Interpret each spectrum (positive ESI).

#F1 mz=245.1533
[245.1534, 1.00] "precursor",
[173.0958, 0.87] "C12H13O+ loss of C4H8O",
[185.1323, 0.68] "C14H17+ loss of C2H4O2",
[227.1431, 0.46] "C16H19O+ loss of H2O",
[145.1011, 0.44] "C11H13+",
[171.1166, 0.43] "C13H15+ loss of C3H6O2",
[143.0855, 0.37] "C11H11+",
[157.1010, 0.33] "C12H13+ loss of C4H8O2",
[129.0697, 0.30] "C10H9+",
[199.1479, 0.30] "C15H19+ loss of CH2O2"
Best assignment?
The ion is C16H21O2+. Observed at 212 s.

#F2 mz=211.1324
[121.1011, 1.00],
[91.0542, 0.72] "C7H7+",
[157.1011, 0.52] "C12H13+ loss of 3 H2O",
[147.1166, 0.51] "C11H15+ loss of CH2O2 + H2O",
[133.1011, 0.47] "C10H13+ loss of C2H6O3",
[129.0696, 0.39] "C10H9+ loss of C2H10O3",
[95.0491, 0.37] "C6H7O+",
[79.0544, 0.37] "C6H7+",
[131.0854, 0.34] "C10H11+ loss of C2H8O3",
[175.1114, 0.33] "C12H15O+ loss of 2 H2O"
Identity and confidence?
C12H19O3+; most likely C12H18O3 as [M+H]+. No structure assigned. Observed at 213 s.

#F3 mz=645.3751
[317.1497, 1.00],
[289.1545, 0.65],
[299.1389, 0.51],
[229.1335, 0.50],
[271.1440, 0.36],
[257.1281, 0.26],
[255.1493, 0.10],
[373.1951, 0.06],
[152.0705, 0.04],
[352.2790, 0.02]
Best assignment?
No annotation. Observed at 214 s.

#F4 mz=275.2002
[275.2004, 1.00] "precursor",
[133.1010, 0.26] "C10H13+",
[105.0698, 0.24] "C8H9+",
[257.1898, 0.20] "C18H25O+ loss of H2O",
[119.0854, 0.19] "C9H11+",
[147.1167, 0.19] "C11H15+",
[145.1011, 0.16] "C11H13+",
[159.1167, 0.15] "C12H15+",
[91.0542, 0.14] "C7H7+",
[161.0960, 0.14] "C11H13O+"
What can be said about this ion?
The ion is C18H27O2+. May be an in-source fragment. Observed at 214 s.

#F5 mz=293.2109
[293.2107, 1.00] "precursor",
[275.2004, 0.68] "C18H27O2+ loss of H2O",
[81.0700, 0.45] "C6H9+",
[109.0648, 0.28] "C7H9O+",
[133.1011, 0.26] "C10H13+",
[105.0698, 0.25] "C8H9+",
[107.0855, 0.25] "C8H11+",
[95.0855, 0.24] "C7H11+",
[119.0855, 0.24] "C9H11+",
[147.1167, 0.20] "C11H15+"
Identity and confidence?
The ion is C18H29O3+. Class: Fatty Acyls. Observed at 216 s.

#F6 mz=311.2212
[275.2006, 1.00] "C18H27O2+ loss of 2 H2O",
[81.0700, 0.48] "C6H9+",
[107.0855, 0.40] "C8H11+",
[95.0855, 0.37] "C7H11+",
[133.1011, 0.35] "C10H13+",
[119.0854, 0.33] "C9H11+",
[293.2106, 0.32] "C18H29O3+ loss of H2O",
[93.0699, 0.31] "C7H9+",
[105.0698, 0.29] "C8H9+",
[125.0960, 0.26] "C8H13O+"
Best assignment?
The ion is C18H31O4+. Observed at 217 s.

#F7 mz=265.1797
[107.0855, 1.00] "C8H11+",
[247.1691, 0.75] "C16H23O2+ loss of H2O",
[93.0699, 0.63] "C7H9+",
[145.1011, 0.54] "C11H13+",
[133.1010, 0.51] "C10H13+",
[131.0852, 0.50] "C10H11+",
[81.0699, 0.42] "C6H9+",
[105.0698, 0.41] "C8H9+",
[91.0542, 0.41] "C7H7+",
[229.1586, 0.40] "C16H21O+ loss of 2 H2O"
Which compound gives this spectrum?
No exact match. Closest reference: Verrucarol, CC1=CC2OC3CC(O)C(C)(C2(CO)CC1)C31CO1 ([M+H]+ 267.1591), shifted by -1.9793 (+CH2 -O). Formula C16H24O3, [M+H]+. Treat the relationship as a lead only. Observed at 218 s.

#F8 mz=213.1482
[81.0700, 1.00] "C6H9+",
[93.0698, 0.72] "C7H9+",
[149.1324, 0.58] "C11H17+ loss of CH2O2 + H2O",
[107.0854, 0.41] "C8H11+",
[133.1010, 0.32] "C10H13+ loss of C2H8O3",
[159.1167, 0.30] "C12H15+ loss of 3 H2O",
[79.0544, 0.29] "C6H7+",
[135.1167, 0.29] "C10H15+ loss of C2H6O3",
[95.0854, 0.28] "C7H11+",
[83.0856, 0.23] "C6H11+"
Which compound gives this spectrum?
The ion is C12H21O3+. Observed at 218 s.

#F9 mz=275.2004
[275.2004, 1.00] "precursor",
[133.1010, 0.38] "C10H13+",
[105.0698, 0.36] "C8H9+",
[119.0854, 0.33] "C9H11+",
[91.0541, 0.21] "C7H7+",
[147.1166, 0.20] "C11H15+",
[145.1011, 0.17] "C11H13+",
[81.0700, 0.16] "C6H9+",
[131.0855, 0.14] "C10H11+",
[93.0699, 0.11] "C7H9+"
Identity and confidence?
The ion is C18H27O2+. May be an in-source fragment. Observed at 220 s.

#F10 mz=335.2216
[131.0854, 1.00] "C10H11+",
[91.0541, 0.88] "C7H7+",
[93.0699, 0.82] "C7H9+",
[119.0855, 0.80] "C9H11+",
[299.2002, 0.78] "C20H27O2+ loss of 2 H2O",
[105.0698, 0.72] "C8H9+",
[145.1010, 0.70] "C11H13+",
[81.0700, 0.69] "C6H9+",
[95.0854, 0.65] "C7H11+",
[157.1011, 0.65] "C12H13+"
What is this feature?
C20H31O4+; most likely C20H30O4 as [M+H]+. No structure assigned. Observed at 222 s.

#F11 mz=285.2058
[249.1847, 1.00] "C16H25O2+ loss of 2 H2O",
[147.1166, 0.49] "C11H15+",
[159.1167, 0.47],
[231.1742, 0.46] "C16H23O+ loss of 3 H2O",
[95.0855, 0.43] "C7H11+",
[81.0701, 0.42] "C6H9+",
[93.0699, 0.40] "C7H9+",
[107.0855, 0.39] "C8H11+",
[133.1011, 0.37] "C10H13+",
[121.1010, 0.33]
Identity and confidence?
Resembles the [M+H-H2O]+ spectrum of FA 18:2;O3 (m/z 311.2217); the precursor differs by -C2H2. That gives C16H29O4+. The formula is firmer than the structure. Observed at 222 s.

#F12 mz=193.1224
[121.1010, 1.00],
[133.1010, 0.57] "C10H13+ loss of C2H4O2",
[175.1115, 0.47] "C12H15O+ loss of H2O",
[91.0542, 0.47] "C7H7+",
[193.1224, 0.46] "precursor",
[157.1011, 0.44] "C12H13+ loss of 2 H2O",
[147.1166, 0.39] "C11H15+ loss of CH2O2",
[149.0960, 0.31] "C10H13O+ loss of C2H4O",
[93.0698, 0.29] "C7H9+",
[105.0698, 0.28] "C8H9+ loss of C4H8O2"
Identity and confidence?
The ion is C12H17O2+. Observed at 222 s.
Structure candidates for C12H18O3 [M+H-H2O]+, most likely first: Jasmonic acid, CCC=CCC1C(=O)CCC1CC(=O)O (7%); none of these (93%)

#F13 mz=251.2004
[95.0855, 1.00] "C7H11+",
[81.0700, 0.96] "C6H9+",
[251.2003, 0.70] "precursor",
[206.1536, 0.59],
[109.1012, 0.52] "C8H13+",
[93.0698, 0.39] "C7H9+",
[121.1011, 0.38],
[107.0854, 0.35] "C8H11+",
[123.1169, 0.35] "C9H15+",
[122.0965, 0.31]
Annotation?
The ion is C16H27O2+. Observed at 222 s.

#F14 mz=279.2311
[81.0700, 1.00] "C6H9+",
[95.0855, 0.92] "C7H11+",
[279.2321, 0.90] "precursor",
[109.1011, 0.38] "C8H13+",
[133.1013, 0.22] "C10H13+",
[121.1009, 0.21],
[93.0699, 0.21] "C7H9+",
[123.1169, 0.20] "C9H15+",
[107.0852, 0.19] "C8H11+",
[147.1163, 0.18] "C11H15+"
What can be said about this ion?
C18H30O2, seen as [M+H]+: FA 18:3. Observed at 223 s.

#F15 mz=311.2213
[275.2004, 1.00] "C18H27O2+ loss of 2 H2O",
[107.0854, 0.71] "C8H11+",
[293.2108, 0.60] "C18H29O3+ loss of H2O",
[125.0960, 0.55] "C8H13O+",
[81.0700, 0.52] "C6H9+",
[99.0803, 0.51] "C6H11O+",
[95.0854, 0.36] "C7H11+",
[93.0698, 0.34] "C7H9+",
[105.0698, 0.31] "C8H9+",
[133.1010, 0.30] "C10H13+"
Identity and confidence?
The ion is C18H31O4+. Class: Fatty Acyls. Observed at 224 s.

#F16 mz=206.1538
[105.0698, 1.00] "C8H9+",
[122.0963, 0.77] "C8H12N+ loss of C5H8O",
[206.1538, 0.29] "precursor",
[85.0648, 0.07] "C5H9O+",
[102.0912, 0.02],
[79.0544, 0.01],
[103.0542, 0.01]
Annotation?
The ion is C13H20NO+. Class: Fatty Acyls. Observed at 224 s.

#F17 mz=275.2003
[275.2004, 1.00] "precursor",
[119.0854, 0.29] "C9H11+",
[133.1010, 0.28] "C10H13+",
[105.0699, 0.21] "C8H9+",
[147.1166, 0.20] "C11H15+",
[91.0542, 0.18] "C7H7+",
[173.1322, 0.17] "C13H17+",
[145.1010, 0.16] "C11H13+",
[95.0854, 0.15] "C7H11+",
[121.1010, 0.14]
Best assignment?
The ion is C18H27O2+. May be an in-source fragment. Observed at 225 s.

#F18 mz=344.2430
[97.0648, 1.00] "C6H9O+",
[81.0700, 0.34] "C6H9+",
[93.0698, 0.32] "C7H9+",
[115.0751, 0.27] "C6H11O2+",
[107.0854, 0.25] "C8H11+",
[291.1954, 0.25] "C18H27O3+ loss of 2 H2O + NH3",
[95.0854, 0.25] "C7H11+",
[79.0543, 0.24] "C6H7+",
[95.0490, 0.24] "C6H7O+",
[273.1850, 0.20] "C18H25O2+ loss of H9NO3"
What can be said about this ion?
C18H34NO5+; most likely C18H30O5 as [M+NH4]+. No structure assigned. Observed at 227 s.

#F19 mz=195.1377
[81.0700, 1.00] "C6H9+",
[93.0698, 0.73] "C7H9+",
[107.0855, 0.38] "C8H11+ loss of C4H8O2",
[135.1166, 0.38] "C10H15+ loss of C2H4O2",
[195.1380, 0.36] "precursor",
[79.0544, 0.36] "C6H7+",
[149.1324, 0.36] "C11H17+ loss of CH2O2",
[133.1010, 0.35] "C10H13+ loss of C2H6O2",
[95.0854, 0.33] "C7H11+",
[91.0542, 0.30] "C7H7+"
Best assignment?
The ion is C12H19O2+. Observed at 228 s.

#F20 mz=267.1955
[249.1848, 1.00] "C16H25O2+ loss of H2O",
[133.1010, 0.88] "C10H13+",
[135.1167, 0.82] "C10H15+",
[81.0700, 0.60] "C6H9+",
[95.0855, 0.58] "C7H11+",
[93.0698, 0.54] "C7H9+",
[159.1167, 0.50],
[151.1117, 0.48] "C10H15O+",
[119.0854, 0.45] "C9H11+",
[107.0854, 0.45] "C8H11+"
Identity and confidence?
C16H27O3+; most likely C16H26O3 as [M+H]+. No structure assigned. Observed at 229 s.
Structure candidates for C16H26O3 [M+H]+, most likely first: 9-(5-propylfuran-2-yl)nonanoic acid, CCCc1ccc(CCCCCCCCC(=O)O)o1 (24%); 5-Butyl-2-furanoctanoic acid, CCCCc1ccc(CCCCCCCC(=O)O)o1 (13%); none of these (63%)

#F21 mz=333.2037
[333.2033, 1.00] "precursor",
[315.1931, 0.26] "C18H28NaO3+ loss of H2O",
[279.2316, 0.25],
[81.0700, 0.15] "C6H9+",
[95.0855, 0.14] "C7H11+",
[109.1011, 0.08] "C8H13+",
[123.1168, 0.05] "C9H15+",
[93.0699, 0.05] "C7H9+",
[131.0853, 0.04] "C10H11+",
[113.0958, 0.04] "C7H13O+"
Best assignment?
The ion is C18H30NaO4+. Another ion of the same compound would help confirm this. Observed at 229 s.

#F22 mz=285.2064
[93.0698, 1.00] "C7H9+",
[95.0854, 0.84] "C7H11+",
[119.0855, 0.66] "C9H11+",
[91.0542, 0.64] "C7H7+",
[81.0700, 0.63] "C6H9+",
[133.1009, 0.54] "C10H13+",
[107.0854, 0.53] "C8H11+",
[105.0698, 0.50] "C8H9+",
[249.1848, 0.48] "C16H25O2+ loss of 2 H2O",
[121.1010, 0.46]
What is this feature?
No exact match. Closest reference: PGE1 alcohol, CCCCCC(O)C=CC1C(O)CC(=O)C1CCCCCCCO ([M+H]+ 341.2686), shifted by -56.0626 (-C4H8). So [M+H]+ of C16H28O4. The link is tentative. Observed at 230 s.

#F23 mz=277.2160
[277.2161, 1.00] "precursor",
[99.0804, 0.79] "C6H11O+",
[135.1167, 0.48] "C10H15+",
[93.0699, 0.38] "C7H9+",
[121.1011, 0.37],
[85.0649, 0.36] "C5H9O+",
[107.0855, 0.33] "C8H11+",
[149.1323, 0.31] "C11H17+",
[95.0855, 0.31] "C7H11+",
[81.0700, 0.28] "C6H9+"
What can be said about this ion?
The ion is C18H29O2+. May be an in-source fragment. Observed at 231 s.

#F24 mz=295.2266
[277.2160, 1.00] "C18H29O2+ loss of H2O",
[81.0700, 0.63] "C6H9+",
[93.0698, 0.50] "C7H9+",
[95.0854, 0.47] "C7H11+",
[121.1011, 0.44],
[107.0854, 0.43] "C8H11+",
[295.2268, 0.43] "precursor",
[135.1167, 0.39] "C10H15+",
[111.0804, 0.38] "C7H11O+",
[147.1167, 0.30] "C11H15+"
Best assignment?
The ion is C18H31O3+. Observed at 231 s.

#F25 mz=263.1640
[263.1638, 1.00] "precursor",
[81.0700, 0.43] "C6H9+",
[93.0698, 0.27] "C7H9+",
[119.0854, 0.27] "C9H11+",
[91.0541, 0.24] "C7H7+",
[79.0544, 0.23] "C6H7+",
[109.0647, 0.21] "C7H9O+",
[245.1536, 0.20] "C16H21O2+ loss of H2O",
[149.0962, 0.19] "C10H13O+",
[105.0699, 0.19] "C8H9+"
Identity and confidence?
The ion is C16H23O3+. Observed at 232 s.

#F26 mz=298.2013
[105.0698, 1.00] "C8H9+",
[81.0700, 0.65] "C6H9+",
[93.0698, 0.56] "C7H9+",
[91.0542, 0.55] "C7H7+",
[119.0854, 0.51] "C9H11+",
[79.0544, 0.49] "C6H7+",
[147.0803, 0.42] "C10H11O+",
[151.0753, 0.37] "C9H11O2+",
[149.0959, 0.34] "C10H13O+",
[135.0802, 0.33] "C9H11O+"
Best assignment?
C16H28NO4+; most likely C16H24O4 as [M+NH4]+. No structure assigned. Observed at 233 s.

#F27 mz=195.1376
[81.0700, 1.00] "C6H9+",
[93.0699, 0.63] "C7H9+",
[149.1324, 0.50] "C11H17+ loss of CH2O2",
[135.1167, 0.48] "C10H15+ loss of C2H4O2",
[159.1168, 0.47] "C12H15+ loss of 2 H2O",
[95.0855, 0.42] "C7H11+",
[107.0855, 0.37] "C8H11+ loss of C4H8O2",
[195.1380, 0.34] "precursor",
[133.1011, 0.31] "C10H13+ loss of C2H6O2",
[136.0473, 0.29]
Best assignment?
The ion is C12H19O2+. Observed at 234 s.

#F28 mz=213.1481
[81.0700, 1.00] "C6H9+",
[93.0698, 0.77] "C7H9+",
[149.1323, 0.67] "C11H17+ loss of CH2O2 + H2O",
[159.1169, 0.65] "C12H15+ loss of 3 H2O",
[95.0855, 0.49] "C7H11+",
[135.1166, 0.48] "C10H15+ loss of C2H6O3",
[133.1009, 0.37] "C10H13+ loss of C2H8O3",
[117.0696, 0.30] "C9H9+ loss of C3H12O3",
[107.0854, 0.29] "C8H11+",
[131.0852, 0.27] "C10H11+ loss of C2H10O3"
Which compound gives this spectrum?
The ion is C12H21O3+. Observed at 235 s.

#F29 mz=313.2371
[295.2264, 1.00] "C18H31O3+ loss of H2O",
[277.2159, 0.70] "C18H29O2+ loss of 2 H2O",
[141.1272, 0.62],
[99.0803, 0.28] "C6H11O+",
[169.1221, 0.26] "C10H17O2+",
[81.0699, 0.25] "C6H9+",
[135.1166, 0.19] "C10H15+",
[93.0698, 0.18] "C7H9+",
[109.1011, 0.18] "C8H13+",
[107.0854, 0.17] "C8H11+"
Which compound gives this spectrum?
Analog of FA 18:2;O; mass difference +15.9949, +O. Formula C18H32O4, [M+H]+. The scaffold is a hypothesis. Observed at 236 s.

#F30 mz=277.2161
[277.2162, 1.00] "precursor",
[93.0699, 0.68] "C7H9+",
[121.1011, 0.61],
[135.1167, 0.60] "C10H15+",
[107.0855, 0.52] "C8H11+",
[79.0544, 0.40] "C6H7+",
[95.0855, 0.36] "C7H11+",
[149.1324, 0.36] "C11H17+",
[81.0700, 0.29] "C6H9+",
[109.1011, 0.15] "C8H13+"
What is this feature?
The ion is C18H29O2+. Observed at 237 s.

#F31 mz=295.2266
[277.2161, 1.00] "C18H29O2+ loss of H2O",
[107.0855, 0.86] "C8H11+",
[93.0699, 0.78] "C7H9+",
[121.1011, 0.76],
[135.1167, 0.66] "C10H15+",
[95.0855, 0.57] "C7H11+",
[81.0700, 0.56] "C6H9+",
[79.0544, 0.52] "C6H7+",
[109.1012, 0.39] "C8H13+",
[149.1325, 0.37] "C11H17+"
Best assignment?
The ion is C18H31O3+. Class: Fatty Acyls. Observed at 237 s.

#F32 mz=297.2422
[81.0700, 1.00] "C6H9+",
[95.0855, 0.99] "C7H11+",
[109.1011, 0.57] "C8H13+",
[279.2316, 0.30] "C18H31O2+ loss of H2O",
[99.0804, 0.25] "C6H11O+",
[123.1167, 0.25] "C9H15+",
[121.1010, 0.14],
[107.0854, 0.13] "C8H11+",
[173.1324, 0.12],
[135.1167, 0.11] "C10H15+"
Annotation?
The ion is C18H33O3+. Observed at 238 s.

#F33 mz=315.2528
[95.0855, 1.00] "C7H11+",
[81.0700, 0.98] "C6H9+",
[109.1011, 0.62] "C8H13+",
[279.2317, 0.41] "C18H31O2+ loss of 2 H2O",
[123.1167, 0.29] "C9H15+",
[99.0803, 0.26] "C6H11O+",
[137.1324, 0.14] "C10H17+",
[121.1011, 0.13],
[173.1324, 0.13] "C13H17+",
[147.1166, 0.11] "C11H15+"
Which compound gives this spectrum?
C18H35O4+; most likely C18H34O4 as [M+H]+. No structure assigned. Observed at 239 s.
Structure candidates for C18H34O4 [M+H]+, most likely first: 18-hydroxy-(9,10)-epoxy-octadecanoate, O=C(O)CCCCCCCC1OC1CCCCCCCCO (10%); none of these (90%)

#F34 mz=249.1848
[249.1848, 1.00] "precursor",
[93.0698, 0.32] "C7H9+",
[121.1010, 0.30],
[107.0856, 0.30] "C8H11+",
[79.0544, 0.24] "C6H7+",
[95.0855, 0.23] "C7H11+",
[133.1010, 0.22] "C10H13+",
[81.0699, 0.21] "C6H9+",
[135.1167, 0.20] "C10H15+",
[119.0855, 0.18] "C9H11+"
Annotation?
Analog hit: FA 18:4;O | [M+H-H2O]+ | delta -26.0157 | -C2H2. Ion formula C16H25O2+. Treat the relationship as a lead only. Observed at 240 s.

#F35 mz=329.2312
[293.2109, 1.00] "C18H29O3+ loss of 2 H2O",
[125.0960, 0.88] "C8H13O+",
[275.2003, 0.85] "C18H27O2+ loss of 3 H2O",
[99.0804, 0.42] "C6H11O+",
[81.0700, 0.39] "C6H9+",
[107.0855, 0.33] "C8H11+",
[311.2206, 0.28] "C18H31O4+ loss of H2O",
[276.2034, 0.27],
[133.1011, 0.26] "C10H13+",
[95.0854, 0.25] "C7H11+"
Annotation?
The ion is C18H33O5+. Observed at 240 s.

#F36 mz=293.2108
[275.2003, 1.00] "C18H27O2+ loss of H2O",
[107.0855, 0.91] "C8H11+",
[81.0700, 0.57] "C6H9+",
[109.0648, 0.45] "C7H9O+",
[119.0855, 0.44] "C9H11+",
[105.0699, 0.39] "C8H9+",
[293.2106, 0.36] "precursor",
[133.1010, 0.32] "C10H13+",
[147.1167, 0.32] "C11H15+",
[93.0698, 0.31] "C7H9+"
Which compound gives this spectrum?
The ion is C18H29O3+. Class: Fatty Acyls. Observed at 241 s.

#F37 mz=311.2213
[275.2004, 1.00] "C18H27O2+ loss of 2 H2O",
[81.0700, 0.53] "C6H9+",
[293.2108, 0.53] "C18H29O3+ loss of H2O",
[107.0855, 0.42] "C8H11+",
[95.0855, 0.38] "C7H11+",
[133.1010, 0.38] "C10H13+",
[119.0855, 0.38] "C9H11+",
[159.1167, 0.36] "C12H15+",
[93.0699, 0.32] "C7H9+",
[219.1744, 0.31] "C15H23O+ loss of C3H8O3"
Identity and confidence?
The ion is C18H31O4+. Observed at 241 s.

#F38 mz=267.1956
[81.0700, 1.00] "C6H9+",
[249.1847, 0.79] "C16H25O2+ loss of H2O",
[267.1951, 0.73] "precursor",
[133.1010, 0.68] "C10H13+",
[93.0698, 0.57] "C7H9+",
[119.0854, 0.56] "C9H11+",
[147.1167, 0.52] "C11H15+",
[95.0855, 0.50] "C7H11+",
[79.0543, 0.50] "C6H7+",
[203.1793, 0.49] "C15H23+ loss of CH2O2 + H2O"
Best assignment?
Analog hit: FA 18:2;O3 | [M+H-2H2O]+ | delta -26.0157 | -C2H2. That gives C16H27O3+. Treat the relationship as a lead only. Observed at 244 s.

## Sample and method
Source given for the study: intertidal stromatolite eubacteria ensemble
Instrument: Q Exactive
Preparation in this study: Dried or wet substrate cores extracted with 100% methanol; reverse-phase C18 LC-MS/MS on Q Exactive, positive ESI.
This injection: time: day 2; extract: methanol (100%); core depth: middle; setting: Middle of pool; material: stromatolite substrate core; method: C18 reverse phase, positive ESI, Q Exactive
Title: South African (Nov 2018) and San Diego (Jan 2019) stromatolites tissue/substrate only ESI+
